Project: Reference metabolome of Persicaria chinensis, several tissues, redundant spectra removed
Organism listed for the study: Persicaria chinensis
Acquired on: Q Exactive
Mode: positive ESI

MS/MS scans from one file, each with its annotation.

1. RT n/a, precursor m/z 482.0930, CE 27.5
[69.0343 | 6 C4H5O+ / 81.0343 | 4 C5H5O+ / 85.0291 | 7 C4H5O2+ / 127.0392 | 7 C6H7O3+ / 187.0390 | 5 C11H7O3+ / 231.0290 | 17 C12H7O5+ / 259.0240 | 27 C13H7O6+ / 277.0344 | 100 C13H9O7+ / 278.0379 | 5 / 303.0137 | 21]
ID: Best formula C20H16O13 as [M+NH4]+; not identified further.

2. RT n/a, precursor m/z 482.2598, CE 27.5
[69.0344 | 60 C4H5O+ / 81.0707 | 94 C6H9+ / 85.0291 | 48 C4H5O2+ / 93.0704 | 100 C7H9+ / 97.0291 | 68 C5H5O2+ / 107.0858 | 56 C8H11+ / 115.0393 | 100 C5H7O3+ / 133.0495 | 87 C5H9O4+ / 135.1169 | 70 C10H15+ / 177.0547 | 35 C10H9O3+]
ID: Likely formula C21H36O11 ([M+NH4]+, ion C21H40NO11+).

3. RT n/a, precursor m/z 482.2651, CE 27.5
[72.0816 | 38 C4H10N+ / 89.0392 | 9 C7H5+ / 117.0339 | 26 C8H5O+ / 119.0495 | 19 C8H7O+ / 126.1280 | 12 C8H16N+ / 145.0285 | 69 C9H5O2+ / 147.0442 | 64 C9H7O2+ / 177.0548 | 82 C10H9O3+ / 306.2179 | 10 C17H28N3O2+ / 482.2653 | 100 precursor]
ID: Likely formula C27H35N3O5 ([M+H]+, ion C27H36N3O5+).

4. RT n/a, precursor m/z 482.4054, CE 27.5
[57.0708 | 60 C4H9+ / 69.0707 | 7 C5H9+ / 71.0864 | 54 C5H11+ / 85.1019 | 32 C6H13+ / 89.0604 | 100 / 99.1175 | 7 C7H15+ / 133.0861 | 56 / 177.1123 | 20 / 283.1753 | 28 C12H27O7+ / 465.3781 | 15 C25H53O7+ (loss of NH3)]
ID: Likely formula C25H52O7 ([M+NH4]+, ion C25H56NO7+). Likely class: Organooxygen compounds.
Ranked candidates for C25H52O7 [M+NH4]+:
  30% CCCCCCCCCCCCCOCCOCCOCCOCCOCCOCCO
  10% CC(C)CCCCCCCCCCOCCOCCOCCOCCOCCOCCO
  60% something else

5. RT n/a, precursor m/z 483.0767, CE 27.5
[69.0343 | 40 C4H5O+ / 81.0342 | 35 C5H5O+ / 127.0392 | 34 C6H7O3+ / 191.0338 | 37 C10H7O4+ / 219.0289 | 44 C11H7O5+ / 221.0082 | 82 / 247.0238 | 35 C12H7O6+ / 275.0184 | 60 C13H7O7+ / 339.0348 | 33 C14H11O10+ / 483.0769 | 100 precursor]
ID: Composition C20H19O14+; not identified further.

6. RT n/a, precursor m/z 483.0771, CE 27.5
[69.0343 | 37 C4H5O+ / 81.0342 | 36 C5H5O+ / 127.0392 | 29 C6H7O3+ / 191.0339 | 35 C10H7O4+ / 219.0289 | 41 C11H7O5+ / 221.0082 | 78 / 247.0238 | 35 C12H7O6+ / 275.0186 | 60 C13H7O7+ / 339.0345 | 31 C14H11O10+ / 483.0769 | 100 precursor]
ID: Composition C20H19O14+; not identified further.

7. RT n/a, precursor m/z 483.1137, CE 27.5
[79.0186 | 5 C5H3O+ / 81.0342 | 8 C5H5O+ / 97.0292 | 8 C5H5O2+ / 127.0393 | 9 C6H7O3+ / 143.0340 | 6 C6H7O4+ / 151.0389 | 9 C8H7O3+ / 153.0183 | 100 C7H5O4+ / 169.0498 | 25 C8H9O4+ / 171.0290 | 10 C7H7O5+ / 297.0602 | 10 C13H13O8+]
ID: Likely formula C21H22O13 ([M+H]+, ion C21H23O13+).

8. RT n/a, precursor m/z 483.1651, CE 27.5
[79.0185 | 7 C5H3O+ / 125.0235 | 3 / 137.0598 | 6 C8H9O2+ / 143.0340 | 7 C6H7O4+ / 151.0754 | 3 / 153.0183 | 100 C7H5O4+ / 154.0216 | 2 / 189.0910 | 2 / 253.1225 | 2]
ID: Ion formula probably C26H27O9+.

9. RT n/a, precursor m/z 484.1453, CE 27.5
[106.0656 | 5 C7H8N+ / 108.0812 | 100 C7H10N+ / 123.0682 | 5 / 124.0760 | 18 C7H10NO+ / 134.0603 | 11 C8H8NO+ / 136.0759 | 17 C8H10NO+ / 152.0708 | 56 C8H10NO2+ / 153.0184 | 13 C7H5O4+ / 314.1235 | 57 C14H20NO7+ / 484.1449 | 11 precursor]
ID: Composition C21H26NO12+; not identified further.

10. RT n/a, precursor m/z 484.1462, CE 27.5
[105.0704 | 17 C8H9+ / 106.0657 | 63 C7H8N+ / 108.0813 | 32 C7H10N+ / 124.0760 | 40 C7H10NO+ / 134.0602 | 35 C8H8NO+ / 152.0707 | 99 C8H10NO2+ / 153.0183 | 100 C7H5O4+ / 170.0813 | 70 C8H12NO3+ / 466.1347 | 47 C21H24NO11+ (loss of H2O) / 484.1448 | 62 precursor]
ID: Composition C21H26NO12+; not identified further. Likely class: Pyridines and derivatives.

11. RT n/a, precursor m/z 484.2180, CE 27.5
[55.0552 | 9 C4H7+ / 79.0549 | 17 C6H7+ / 91.0548 | 34 C7H7+ / 93.0706 | 73 C7H9+ / 105.0705 | 13 C8H9+ / 107.0860 | 100 C8H11+ / 135.1172 | 50 C10H15+ / 153.0184 | 69 C7H5O4+ / 171.0289 | 9 C7H7O5+ / 315.0717 | 11 C13H15O9+]
ID: Likely formula C23H30O10 ([M+NH4]+, ion C23H34NO10+).

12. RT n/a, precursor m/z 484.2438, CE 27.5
[72.0816 | 10 / 117.0338 | 23 / 135.0442 | 11 / 145.0285 | 60 / 163.0390 | 72 C9H7O3+ / 177.0547 | 67 C10H9O3+ / 220.0968 | 52 C12H14NO3+ / 234.1125 | 15 / 322.2124 | 12 C17H28N3O3+ / 484.2442 | 100 precursor]
ID: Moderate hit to Caffeoyl,feruloyl-spermidine, COc1cc(C=CC(=O)NCCCCNCCCNC(=O)C=Cc2ccc(O)c(O)c2)ccc1O; C26H33N3O6 as [M+H]+. The formula is firmer than the structure. Class: Cinnamic acids and derivatives.

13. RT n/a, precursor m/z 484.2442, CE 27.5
[72.0816 | 17 C4H10N+ / 117.0338 | 25 C8H5O+ / 145.0285 | 68 C9H5O2+ / 163.0391 | 71 C9H7O3+ / 177.0547 | 64 C10H9O3+ / 220.0969 | 56 C12H14NO3+ / 234.1124 | 12 C13H16NO3+ / 308.1969 | 10 C16H26N3O3+ / 322.2128 | 11 C17H28N3O3+ / 484.2444 | 100 precursor]
ID: [M+H]+ of C26H33N3O6: Caffeoyl,feruloyl-spermidine, COc1cc(C=CC(=O)NCCCCNCCCNC(=O)C=Cc2ccc(O)c(O)c2)ccc1O, or an isomer much like it.
Ranked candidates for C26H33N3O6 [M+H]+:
  18% Caffeoyl,feruloyl-spermidine, COc1cc(C=CC(=O)NCCCCNCCCNC(=O)C=Cc2ccc(O)c(O)c2)ccc1O
  3% COc1cc(C=CC(=O)N(CCCCN)CCCNC(=O)C=Cc2ccc(O)c(O)c2)ccc1O (in silico)
  79% something else

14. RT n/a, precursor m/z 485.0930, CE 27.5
[79.0186 | 6 / 81.0343 | 9 C5H5O+ / 97.0289 | 5 C5H5O2+ / 109.0288 | 5 C6H5O2+ / 127.0391 | 6 C6H7O3+ / 143.0343 | 6 C6H7O4+ / 144.0804 | 8 / 153.0184 | 100 C7H5O4+ / 171.0290 | 8 C7H7O5+ / 297.0608 | 6 C13H13O8+]
ID: Formula C20H20O14, ion [M+H]+. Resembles [3,4,5-trihydroxy-6-(3,4,5-trihydroxybenzoyl)oxyoxan-2-yl]methyl 3,4,5-trihydroxybenzoate (O=C(OCC1OC(OC(=O)c2cc(O)c(O)c(O)c2)C(O)C(O)C1O)c1cc(O)c(O)c(O)c1) but not peak for peak; possibly an isomer. Compound class: Tannins.

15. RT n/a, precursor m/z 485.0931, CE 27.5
[60.0564 | 7 / 69.0343 | 5 C4H5O+ / 79.0187 | 5 C5H3O+ / 81.0341 | 5 C5H5O+ / 109.0287 | 5 C6H5O2+ / 143.0341 | 8 C6H7O4+ / 153.0184 | 100 C7H5O4+ / 171.0288 | 4 C7H7O5+ / 297.0598 | 5 / 400.2035 | 5]
ID: C20H20O14, [M+H]+: [3,4,5-trihydroxy-6-(3,4,5-trihydroxybenzoyl)oxyoxan-2-yl]methyl 3,4,5-trihydroxybenzoate or an isomer (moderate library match). OC1C(COC(=O)c2cc(O)c(O)c(O)c2)OC(OC(=O)c2cc(O)c(O)c(O)c2)C(O)C1O. (Tannins)

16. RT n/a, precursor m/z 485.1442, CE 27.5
[89.0392 | 7 C7H5+ / 91.0548 | 8 C7H7+ / 117.0338 | 21 C8H5O+ / 119.0495 | 19 C8H7O+ / 127.0393 | 8 C6H7O3+ / 145.0285 | 52 C9H5O2+ / 147.0441 | 68 C9H7O2+ / 149.0598 | 8 C9H9O2+ / 177.0547 | 100 C10H9O3+ / 303.0867 | 6 C16H15O6+]
ID: Composition C25H25O10+; not identified further. Likely class: Cinnamic acids and derivatives.

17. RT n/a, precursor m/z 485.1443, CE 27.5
[89.0391 | 8 / 91.0549 | 11 C7H7+ / 109.0288 | 7 / 117.0339 | 21 / 119.0495 | 22 C8H7O+ / 127.0392 | 11 / 145.0285 | 51 / 147.0441 | 95 C9H7O2+ / 149.0597 | 7 C9H9O2+ / 177.0547 | 100 C10H9O3+]
ID: Level 3: related to the [M+H-H2O]+ ion of 1-O-Cinnamoyl-6-O-p-coumaroyl-b-D-glucopyranose, O=C(C=Cc1ccc(O)cc1)OCC1OC(OC(=O)C=Cc2ccccc2)C(O)C(O)C1O, with +CH2O2 (+46.0055 Da). Ion formula C25H25O10+. Treat the relationship as a lead only.

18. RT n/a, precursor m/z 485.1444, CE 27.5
[89.0392 | 8 C7H5+ / 91.0549 | 8 C7H7+ / 117.0339 | 22 C8H5O+ / 119.0495 | 16 C8H7O+ / 127.0392 | 9 C6H7O3+ / 145.0285 | 52 C9H5O2+ / 147.0441 | 64 C9H7O2+ / 149.0599 | 7 C9H9O2+ / 177.0547 | 100 C10H9O3+ / 303.0864 | 7 C16H15O6+]
ID: Composition C25H25O10+; not identified further. Likely class: Cinnamic acids and derivatives.

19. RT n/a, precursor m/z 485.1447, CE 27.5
[89.0392 | 8 / 91.0549 | 12 C7H7+ / 109.0288 | 8 / 117.0339 | 21 / 119.0496 | 26 C8H7O+ / 127.0393 | 12 / 145.0286 | 47 / 147.0442 | 100 C9H7O2+ / 149.0600 | 8 C9H9O2+ / 177.0548 | 96 C10H9O3+]
ID: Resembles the [M+H-H2O]+ spectrum of 1-O-Cinnamoyl-6-O-p-coumaroyl-b-D-glucopyranose (O=C(C=Cc1ccc(O)cc1)OCC1OC(OC(=O)C=Cc2ccccc2)C(O)C(O)C1O, m/z 439.1387); the precursor differs by +CH2O2. That gives C25H25O10+. Treat the relationship as a lead only.

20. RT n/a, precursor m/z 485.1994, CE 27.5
[70.0657 | 2 / 83.0497 | 1 / 86.0971 | 1 / 107.0495 | 7 C7H7O+ / 163.0397 | 1 / 201.0366 | 2 C6H10NaO6+ / 333.0792 | 48 C11H18NaO10+ / 334.0828 | 2 / 335.0941 | 6 / 485.1987 | 100 precursor]
ID: Composition C21H34NaO11+; not identified further.

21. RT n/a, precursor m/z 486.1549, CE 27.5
[53.0395 | 4 / 91.0548 | 15 C7H7+ / 93.0705 | 20 C7H9+ / 95.0497 | 5 C6H7O+ / 103.0547 | 18 C8H7+ / 121.0651 | 100 C8H9O+ / 122.0684 | 3 / 334.0713 | 4 / 366.0973 | 20 C20H16NO6+ / 486.1548 | 53 precursor]
ID: Likely formula C28H23NO7 ([M+H]+, ion C28H24NO7+).
Ranked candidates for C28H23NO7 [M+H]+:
  43% COc1cc(-c2c3c(cc4cc(OC)c(O)cc24)C(=O)N(CCc2ccc(O)cc2)C3=O)ccc1O
  57% something else

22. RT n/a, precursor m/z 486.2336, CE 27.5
[79.0551 | 21 C6H7+ / 91.0547 | 18 C7H7+ / 93.0705 | 100 C7H9+ / 107.0860 | 20 C8H11+ / 121.0653 | 16 C8H9O+ / 121.1015 | 94 C9H13+ / 149.0963 | 20 C10H13O+ / 153.0553 | 16 C8H9O3+ / 167.1066 | 29 C10H15O2+ / 177.0552 | 26 C10H9O3+]
ID: Likely formula C23H32O10 ([M+NH4]+, ion C23H36NO10+). Likely class: Saccharolipids.

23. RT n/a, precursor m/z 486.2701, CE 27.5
[91.0549 | 74 C7H7+ / 93.0705 | 100 C7H9+ / 95.0862 | 86 C7H11+ / 105.0704 | 92 C8H9+ / 107.0860 | 86 C8H11+ / 109.1016 | 60 C8H13+ / 119.0859 | 67 C9H11+ / 133.1013 | 60 C10H13+ / 147.1170 | 76 C11H15+ / 203.1796 | 66 C15H23+]
ID: Likely formula C24H36O9 ([M+NH4]+, ion C24H40NO9+). Likely class: Prenol lipids.

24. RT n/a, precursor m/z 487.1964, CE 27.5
[91.0548 | 39 C7H7+ / 93.0704 | 100 C7H9+ / 121.0651 | 79 C8H9O+ / 121.1014 | 69 C9H13+ / 163.0755 | 60 C10H11O2+ / 177.0547 | 75 C10H9O3+ / 189.0549 | 56 C11H9O3+ / 201.0910 | 49 C13H13O2+ / 283.1327 | 43 C18H19O3+ / 487.1963 | 87 precursor]
ID: Ion formula probably C26H31O9+.

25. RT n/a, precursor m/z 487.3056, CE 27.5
[67.0551 | 71 C5H7+ / 79.0550 | 100 C6H7+ / 81.0706 | 59 C6H9+ / 91.0549 | 74 C7H7+ / 93.0705 | 78 C7H9+ / 105.0704 | 52 C8H9+ / 147.1169 | 43 C11H15+ / 171.1170 | 38 C13H15+ / 207.1382 | 40 C13H19O2+ / 487.3059 | 40 precursor]
ID: Composition C29H43O6+; not identified further.

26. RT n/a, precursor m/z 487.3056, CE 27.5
[67.0551 | 70 C5H7+ / 79.0550 | 100 C6H7+ / 81.0706 | 48 C6H9+ / 91.0548 | 83 C7H7+ / 93.0705 | 75 C7H9+ / 105.0704 | 52 C8H9+ / 147.1169 | 41 C11H15+ / 171.1170 | 38 C13H15+ / 207.1382 | 39 C13H19O2+ / 487.3067 | 35 precursor]
ID: Composition C29H43O6+; not identified further.

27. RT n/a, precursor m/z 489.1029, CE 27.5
[67.0550 | 4 / 69.0343 | 10 C4H5O+ / 70.9184 | 3 / 81.0706 | 5 C6H9+ / 97.0290 | 53 C5H5O2+ / 105.0703 | 3 / 121.0287 | 4 / 153.0186 | 6 C7H5O4+ / 287.0549 | 100 C15H11O6+ / 288.0585 | 5]
ID: Composition C23H21O12+; not identified further. Likely class: Flavonoids.

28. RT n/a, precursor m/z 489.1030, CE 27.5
[69.0343 | 17 / 85.0290 | 5 C4H5O2+ / 97.0290 | 25 C5H5O2+ / 143.0341 | 2 C6H7O4+ / 153.0183 | 6 C7H5O4+ / 157.0497 | 8 C7H9O4+ / 165.0189 | 2 C8H5O4+ / 165.0917 | 5 / 287.0551 | 100 C15H11O6+ / 288.0576 | 6]
ID: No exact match. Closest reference: methoxy-myricetin-3-O-hexoside, COc1c(O)cc(-c2oc3cc(O)cc(O)c3c(=O)c2OC2OC(CO)C(O)C(O)C2O)cc1O ([M+H-H2O]+ 477.1028), shifted by +12.0000 (+C). Ion formula C23H21O12+. The formula is firmer than the structure.

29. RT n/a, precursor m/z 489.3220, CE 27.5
[67.0551 | 5 C5H7+ / 81.0706 | 3 / 95.0861 | 5 C7H11+ / 109.1016 | 6 C8H13+ / 119.0859 | 3 / 137.0962 | 12 C9H13O+ / 165.0912 | 100 C10H13O2+ / 166.0945 | 3]
ID: Composition C29H45O6+; not identified further. Likely class: Prenol lipids.

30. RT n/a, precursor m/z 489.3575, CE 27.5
[67.0551 | 69 C5H7+ / 79.0549 | 27 C6H7+ / 81.0706 | 35 C6H9+ / 91.0549 | 25 C7H7+ / 93.0705 | 30 C7H9+ / 95.0861 | 24 C7H11+ / 105.0704 | 21 C8H9+ / 109.1016 | 38 C8H13+ / 119.0859 | 26 C9H11+ / 489.3578 | 100 precursor]
ID: Composition C30H49O5+; not identified further.

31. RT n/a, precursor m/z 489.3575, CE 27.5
[67.0551 | 100 C5H7+ / 79.0550 | 34 C6H7+ / 81.0706 | 40 C6H9+ / 91.0548 | 28 C7H7+ / 93.0705 | 37 C7H9+ / 95.0861 | 29 C7H11+ / 107.0860 | 21 C8H11+ / 109.1016 | 62 C8H13+ / 119.0858 | 23 C9H11+ / 489.3577 | 77 precursor]
ID: Composition C30H49O5+; not identified further.

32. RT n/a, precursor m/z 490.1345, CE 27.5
[81.0342 | 16 C5H5O+ / 97.0290 | 9 C5H5O2+ / 105.0340 | 100 C7H5O+ / 132.0445 | 10 C8H6NO+ / 160.0395 | 14 C9H6NO2+ / 164.0344 | 13 C8H6NO3+ / 178.0500 | 100 C9H8NO3+ / 206.0450 | 27 C10H8NO4+ / 224.0554 | 54 C10H10NO5+ / 249.0759 | 17 C13H13O5+]
ID: Composition C23H24NO11+; not identified further. Likely class: Organooxygen compounds.

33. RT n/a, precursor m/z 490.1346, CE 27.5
[81.0342 | 17 C5H5O+ / 97.0289 | 9 C5H5O2+ / 105.0340 | 100 C7H5O+ / 132.0446 | 10 C8H6NO+ / 160.0394 | 13 C9H6NO2+ / 164.0344 | 11 C8H6NO3+ / 178.0500 | 99 C9H8NO3+ / 206.0450 | 23 C10H8NO4+ / 224.0555 | 46 C10H10NO5+ / 249.0760 | 16 C13H13O5+]
ID: Composition C23H24NO11+; not identified further. Likely class: Organooxygen compounds.

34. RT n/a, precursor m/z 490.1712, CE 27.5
[85.0291 | 12 C4H5O2+ / 137.0599 | 42 C8H9O2+ / 164.0709 | 13 C9H10NO2+ / 285.0997 | 13 C16H15NO4+• / 293.0806 | 19 C18H13O4+ / 300.1233 | 36 C17H18NO4+ / 310.1076 | 16 C18H16NO4+ / 311.0908 | 18 / 328.1180 | 100 C18H18NO5+ / 490.1707 | 71 precursor]
ID: Composition C24H28NO10+; not identified further.

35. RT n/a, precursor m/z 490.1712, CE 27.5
[137.0599 | 37 C8H9O2+ / 251.0703 | 11 C16H11O3+ / 285.0995 | 12 C16H15NO4+• / 287.0551 | 19 C15H11O6+ / 293.0808 | 19 C18H13O4+ / 300.1232 | 34 C17H18NO4+ / 310.1075 | 14 C18H16NO4+ / 311.0912 | 17 C18H15O5+ / 328.1180 | 100 C18H18NO5+ / 490.1711 | 61 precursor]
ID: Composition C24H28NO10+; not identified further.

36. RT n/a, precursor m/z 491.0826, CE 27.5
[69.0343 | 15 C4H5O+ / 97.0289 | 19 C5H5O2+ / 115.0393 | 13 C5H7O3+ / 117.0337 | 8 C8H5O+ / 145.0285 | 17 C9H5O2+ / 153.0183 | 36 C7H5O4+ / 177.0547 | 32 C10H9O3+ / 257.0083 | 15 / 302.0057 | 18 / 317.0291 | 100 C15H9O8+]
ID: Ion formula probably C22H19O13+. Likely class: Tannins.

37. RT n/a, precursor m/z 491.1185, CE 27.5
[173.0596 | 4 / 201.0549 | 4 C12H9O3+ / 203.0340 | 4 C11H7O4+ / 213.0548 | 4 C13H9O3+ / 259.0602 | 5 C14H11O5+ / 287.0550 | 41 C15H11O6+ / 313.0341 | 9 C16H9O7+ / 314.0419 | 9 / 329.0656 | 100 C17H13O7+ / 330.0686 | 6]
ID: Composition C23H23O12+; not identified further.

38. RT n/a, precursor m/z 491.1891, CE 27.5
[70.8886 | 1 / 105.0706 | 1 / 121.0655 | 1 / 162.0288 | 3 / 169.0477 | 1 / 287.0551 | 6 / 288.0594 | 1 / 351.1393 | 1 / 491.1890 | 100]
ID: No annotation.
